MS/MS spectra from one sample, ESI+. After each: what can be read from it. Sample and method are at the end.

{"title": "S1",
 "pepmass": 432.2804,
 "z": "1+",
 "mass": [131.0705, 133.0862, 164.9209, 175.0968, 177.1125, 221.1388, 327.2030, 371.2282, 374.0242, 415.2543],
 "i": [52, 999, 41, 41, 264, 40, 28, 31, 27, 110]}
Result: [M+NH4]+ of C18H38O10: Nonaethylene glycol, OCCOCCOCCOCCOCCOCCOCCOCCOCCO. Likely class: Organooxygen compounds. (p = 0.92). It comes off at 2.5 min.
Assigned peaks: 131.0705 = C6H11O3+ | 133.0862 = C6H13O3+ | 175.0968 = C8H15O4+ | 177.1125 = C8H17O4+ | 221.1388 = C10H21O5+ | 415.2543 = C18H39O10+ loss of NH3
Possible structures for C18H38O10 [M+NH4]+ (probability): 0.92 Nonaethylene glycol, OCCOCCOCCOCCOCCOCCOCCOCCOCCO | 0.08 none of these

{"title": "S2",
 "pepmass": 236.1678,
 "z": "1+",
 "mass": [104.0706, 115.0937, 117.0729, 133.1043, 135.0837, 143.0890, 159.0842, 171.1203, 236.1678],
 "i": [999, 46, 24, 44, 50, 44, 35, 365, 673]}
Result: C11H26NO2S+ fits the precursor and fragments; [M+H]+ of C11H25NO2S. Structure not assigned. It comes off at 0.8 min.
Assigned peaks: 104.0706 = C4H10NO2+ | 133.1043 = C7H17S+ | 135.0837 = C6H15OS+ | 143.0890 = C8H15S+ loss of C3H11NO2 | 171.1203 = C10H19S+ loss of CH7NO2 | 236.1678 = C11H26NO2S+ (precursor)

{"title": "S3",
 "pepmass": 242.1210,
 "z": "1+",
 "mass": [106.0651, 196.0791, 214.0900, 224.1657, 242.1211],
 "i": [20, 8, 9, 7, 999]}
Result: C12H20NO2S+; most likely C12H19NO2S as [M+H]+. No structure assigned. Likely class: Benzene and substituted derivatives. (p = 0.90). It comes off at 3.4 min.
Assigned peaks: 106.0651 = C7H8N+ | 196.0791 = C10H14NOS+ loss of C2H6O | 214.0900 = C10H16NO2S+ loss of C2H4 | 242.1211 = C12H20NO2S+ (precursor)

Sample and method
Organism: Homo sapiens
Instrument: LTQ Orbitrap Velos
Strain: Huh7 cell line
Material: cultured cells (lipid extract)
Method: positive ion mode lipidomics, LC-MS/MS
Time: 72 h
Dose: 5 uM
Study: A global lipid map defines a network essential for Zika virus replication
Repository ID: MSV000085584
